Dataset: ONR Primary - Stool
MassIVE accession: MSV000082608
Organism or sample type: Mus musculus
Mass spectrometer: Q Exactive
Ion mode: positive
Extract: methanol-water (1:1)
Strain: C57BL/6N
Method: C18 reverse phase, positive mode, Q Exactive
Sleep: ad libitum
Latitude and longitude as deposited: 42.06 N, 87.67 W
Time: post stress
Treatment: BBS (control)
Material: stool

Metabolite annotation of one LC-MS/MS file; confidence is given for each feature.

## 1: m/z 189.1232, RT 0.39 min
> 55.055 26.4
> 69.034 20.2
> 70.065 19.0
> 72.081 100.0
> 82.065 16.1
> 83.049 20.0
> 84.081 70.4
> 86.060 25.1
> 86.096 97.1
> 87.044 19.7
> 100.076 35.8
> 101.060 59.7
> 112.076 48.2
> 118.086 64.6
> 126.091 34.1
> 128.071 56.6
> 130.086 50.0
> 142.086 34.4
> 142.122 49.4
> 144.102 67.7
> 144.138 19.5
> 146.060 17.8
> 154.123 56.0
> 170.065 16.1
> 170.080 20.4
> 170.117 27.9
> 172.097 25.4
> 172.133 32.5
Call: C8H17N2O3+; most likely C8H16N2O3 as [M+H]+. No structure assigned. Confidence 0.82.
Assigned peaks: 172.097 C8H14NO3+; 144.102 C7H14NO2+; 142.086 C7H12NO2+; 130.086 C6H12NO2+; 128.071 C6H10NO2+; 126.091 C7H12NO+; 118.086 C5H12NO2+; 112.076 C6H10NO+; 101.060 C5H9O2+; 100.076 C5H10NO+; 87.044 C4H7O2+; 86.096 C5H12N+; 86.060 C4H8NO+; 84.081 C5H10N+; 83.049 C5H7O+; 82.065 C5H8N+; 72.081 C4H10N+; 70.065 C4H8N+; 69.034 C4H5O+; 55.055 C4H7+
Candidates for C8H16N2O3 [M+H]+, with the chance of each: N-alpha-acetyllysine, CC(=O)NC(CCCCN)C(=O)O: 6%; 2-(5-aminopentanoylamino)propanoic acid, CC(NC(=O)CCCCN)C(=O)O: 6%; Ala-Val, CC(N)C(=O)NC(C(=O)O)C(C)C: 5%; 2-(3-aminopropanoylamino)-3-methylbutanoic acid, CC(C)C(NC(=O)CCN)C(=O)O: 3%; something else: 80%

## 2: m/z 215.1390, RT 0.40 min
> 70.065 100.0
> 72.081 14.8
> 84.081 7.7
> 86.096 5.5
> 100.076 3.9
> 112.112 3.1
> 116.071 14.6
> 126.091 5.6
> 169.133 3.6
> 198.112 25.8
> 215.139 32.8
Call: C10H19N2O3+; most likely C10H18N2O3 as [M+H]+. No structure assigned. Confidence 0.97.
Assigned peaks: 215.139 precursor; 198.112 C10H16NO3+; 126.091 C7H12NO+; 116.071 C5H10NO2+; 86.096 C5H12N+; 84.081 C5H10N+; 72.081 C4H10N+; 70.065 C4H8N+
Candidates for C10H18N2O3 [M+H]+, with the chance of each: 1-(5-aminopentanoyl)pyrrolidine-2-carboxylic acid, NCCCCC(=O)N1CCCC1C(=O)O (in silico): 19%; something else: 81%

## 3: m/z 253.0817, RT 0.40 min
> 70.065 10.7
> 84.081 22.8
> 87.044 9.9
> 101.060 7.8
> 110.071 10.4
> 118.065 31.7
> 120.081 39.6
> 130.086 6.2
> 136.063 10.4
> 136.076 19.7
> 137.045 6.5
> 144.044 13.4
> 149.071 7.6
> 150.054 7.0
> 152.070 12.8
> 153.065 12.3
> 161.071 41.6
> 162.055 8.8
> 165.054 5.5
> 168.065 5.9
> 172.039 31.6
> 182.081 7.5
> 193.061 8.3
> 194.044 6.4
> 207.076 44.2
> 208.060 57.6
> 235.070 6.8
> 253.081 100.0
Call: C11H13N2O5+; most likely C11H12N2O5 as [M+H]+. No structure assigned. Confidence 0.84.
Assigned peaks: 253.081 precursor; 235.070 C11H11N2O4+; 208.060 C10H10NO4+; 207.076 C10H11N2O3+; 194.044 C9H8NO4+; 193.061 C9H9N2O3+; 182.081 C9H12NO3+; 172.039 C10H6NO2+; 168.065 C8H10NO3+; 165.054 C9H9O3+; 162.055 C9H8NO2+; 161.071 C9H9N2O+; 153.065 C7H9N2O2+; 152.070 C8H10NO2+; 150.054 C8H8NO2+; 149.071 C8H9N2O+; 144.044 C9H6NO+; 136.076 C8H10NO+; 136.063 C7H8N2O+•; 120.081 C8H10N+; 118.065 C8H8N+; 101.060 C5H9O2+; 87.044 C4H7O2+; 84.081 C5H10N+; 70.065 C4H8N+
Candidates for C11H12N2O5 [M+H]+, with the chance of each: 2-[(2-aminobenzoyl)amino]butanedioic acid, Nc1ccccc1C(=O)NC(CC(=O)O)C(=O)O: 10%; something else: 90%

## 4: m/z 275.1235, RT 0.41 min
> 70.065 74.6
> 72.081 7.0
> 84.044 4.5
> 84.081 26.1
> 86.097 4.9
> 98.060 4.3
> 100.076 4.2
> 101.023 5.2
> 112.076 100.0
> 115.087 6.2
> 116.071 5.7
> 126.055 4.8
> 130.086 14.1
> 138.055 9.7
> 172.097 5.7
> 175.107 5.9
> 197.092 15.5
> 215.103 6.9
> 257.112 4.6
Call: C11H19N2O6+; most likely C11H18N2O6 as [M+H]+. No structure assigned. Confidence 0.98.
Assigned peaks: 257.112 C11H17N2O5+; 215.103 C9H15N2O4+; 197.092 C9H13N2O3+; 175.107 C7H15N2O3+; 172.097 C8H14NO3+; 138.055 C7H8NO2+; 130.086 C6H12NO2+; 126.055 C6H8NO2+; 116.071 C5H10NO2+; 115.087 C5H11N2O+; 112.076 C6H10NO+; 101.023 C4H5O3+; 100.076 C5H10NO+; 98.060 C5H8NO+; 86.097 C5H12N+; 84.081 C5H10N+; 84.044 C4H6NO+; 72.081 C4H10N+; 70.065 C4H8N+
Candidates for C11H18N2O6 [M+H]+, with the chance of each: CC(=O)NCCCC(NC(=O)CCC(=O)O)C(=O)O (in silico): 9%; CC(=O)NC(CCCNC(=O)CCC(=O)O)C(=O)O (in silico): 6%; something else: 85%

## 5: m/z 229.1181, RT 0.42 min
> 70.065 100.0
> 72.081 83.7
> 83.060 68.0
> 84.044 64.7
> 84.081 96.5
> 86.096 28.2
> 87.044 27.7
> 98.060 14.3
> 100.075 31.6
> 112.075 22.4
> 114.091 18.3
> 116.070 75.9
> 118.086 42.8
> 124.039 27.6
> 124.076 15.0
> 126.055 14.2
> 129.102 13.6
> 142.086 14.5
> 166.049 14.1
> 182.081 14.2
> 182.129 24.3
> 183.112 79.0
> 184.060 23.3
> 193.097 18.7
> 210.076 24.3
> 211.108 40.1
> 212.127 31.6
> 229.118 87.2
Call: C10H17N2O4+; most likely C10H16N2O4 as [M+H]+. No structure assigned. Confidence 0.93.
Assigned peaks: 229.118 precursor; 211.108 C10H15N2O3+; 193.097 C10H13N2O2+; 184.060 C8H10NO4+; 183.112 C9H15N2O2+; 182.081 C9H12NO3+; 166.049 C8H8NO3+; 142.086 C7H12NO2+; 129.102 C6H13N2O+; 126.055 C6H8NO2+; 124.076 C7H10NO+; 124.039 C6H6NO2+; 118.086 C5H12NO2+; 116.070 C5H10NO2+; 114.091 C6H12NO+; 112.075 C6H10NO+; 100.075 C5H10NO+; 98.060 C5H8NO+; 87.044 C4H7O2+; 86.096 C5H12N+; 84.081 C5H10N+; 84.044 C4H6NO+; 83.060 C4H7N2+; 72.081 C4H10N+; 70.065 C4H8N+

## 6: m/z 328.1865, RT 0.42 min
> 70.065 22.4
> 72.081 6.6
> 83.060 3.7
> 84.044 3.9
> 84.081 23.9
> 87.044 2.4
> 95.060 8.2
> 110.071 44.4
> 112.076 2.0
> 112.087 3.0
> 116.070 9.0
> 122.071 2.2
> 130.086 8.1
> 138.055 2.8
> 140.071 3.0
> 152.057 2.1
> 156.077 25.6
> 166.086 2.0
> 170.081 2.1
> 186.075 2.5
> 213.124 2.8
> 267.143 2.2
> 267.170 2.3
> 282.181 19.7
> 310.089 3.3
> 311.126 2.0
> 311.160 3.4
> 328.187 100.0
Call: Tentative composition C15H26N3O5+. Confidence 0.66.
Assigned peaks: 328.187 precursor; 311.160 C15H23N2O5+; 282.181 C14H24N3O3+; 267.170 C14H23N2O3+; 213.124 C10H17N2O3+; 186.075 C8H12NO4+; 170.081 C8H12NO3+; 166.086 C9H12NO2+; 156.077 C6H10N3O2+; 140.071 C7H10NO2+; 138.055 C7H8NO2+; 130.086 C6H12NO2+; 122.071 C6H8N3+; 116.070 C5H10NO2+; 112.087 C5H10N3+; 110.071 C5H8N3+; 95.060 C5H7N2+; 87.044 C4H7O2+; 84.081 C5H10N+; 84.044 C4H6NO+; 83.060 C4H7N2+; 72.081 C4H10N+; 70.065 C4H8N+

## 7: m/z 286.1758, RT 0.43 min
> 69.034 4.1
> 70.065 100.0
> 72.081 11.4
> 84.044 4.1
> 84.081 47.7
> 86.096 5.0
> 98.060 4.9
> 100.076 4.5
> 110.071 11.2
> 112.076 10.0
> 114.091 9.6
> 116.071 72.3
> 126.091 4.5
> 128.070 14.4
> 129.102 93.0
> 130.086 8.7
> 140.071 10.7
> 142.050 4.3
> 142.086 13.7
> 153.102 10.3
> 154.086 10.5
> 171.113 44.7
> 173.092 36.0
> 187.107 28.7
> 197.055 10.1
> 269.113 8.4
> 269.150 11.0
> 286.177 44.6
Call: C13H24N3O4+; most likely C13H23N3O4 as [M+H]+. No structure assigned. Confidence 0.96.
Assigned peaks: 286.177 precursor; 269.150 C13H21N2O4+; 187.107 C8H15N2O3+; 173.092 C7H13N2O3+; 171.113 C8H15N2O2+; 154.086 C8H12NO2+; 153.102 C8H13N2O+; 142.086 C7H12NO2+; 142.050 C6H8NO3+; 140.071 C7H10NO2+; 130.086 C6H12NO2+; 129.102 C6H13N2O+; 128.070 C6H10NO2+; 126.091 C7H12NO+; 116.071 C5H10NO2+; 114.091 C6H12NO+; 112.076 C6H10NO+; 110.071 C5H8N3+; 100.076 C5H10NO+; 98.060 C5H8NO+; 86.096 C5H12N+; 84.081 C5H10N+; 84.044 C4H6NO+; 72.081 C4H10N+; 70.065 C4H8N+; 69.034 C4H5O+
Candidates for C13H23N3O4 [M+H]+, with the chance of each: NCCCCCC(=O)NCC(=O)N1CCCC1C(=O)O: 17%; CC(=O)NC(CCCCN)C(=O)N1CCCC1C(=O)O (in silico): 7%; something else: 76%

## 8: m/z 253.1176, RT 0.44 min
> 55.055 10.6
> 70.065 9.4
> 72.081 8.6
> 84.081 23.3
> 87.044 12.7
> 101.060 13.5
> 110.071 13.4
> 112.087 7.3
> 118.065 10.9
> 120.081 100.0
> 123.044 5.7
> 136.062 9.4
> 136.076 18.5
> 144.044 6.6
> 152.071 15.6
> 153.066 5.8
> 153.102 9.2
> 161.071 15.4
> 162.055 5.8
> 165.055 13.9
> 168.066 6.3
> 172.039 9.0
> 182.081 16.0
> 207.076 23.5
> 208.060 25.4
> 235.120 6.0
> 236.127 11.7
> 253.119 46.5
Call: C12H17N2O4+; most likely C12H16N2O4 as [M+H]+. No structure assigned. Confidence 0.93.
Assigned peaks: 253.119 precursor; 208.060 C10H10NO4+; 207.076 C10H11N2O3+; 182.081 C9H12NO3+; 172.039 C10H6NO2+; 168.066 C8H10NO3+; 165.055 C9H9O3+; 162.055 C9H8NO2+; 161.071 C9H9N2O+; 153.102 C8H13N2O+; 153.066 C7H9N2O2+; 152.071 C8H10NO2+; 144.044 C9H6NO+; 136.076 C8H10NO+; 123.044 C7H7O2+; 120.081 C8H10N+; 118.065 C8H8N+; 101.060 C5H9O2+; 87.044 C4H7O2+; 84.081 C5H10N+; 72.081 C4H10N+; 70.065 C4H8N+; 55.055 C4H7+
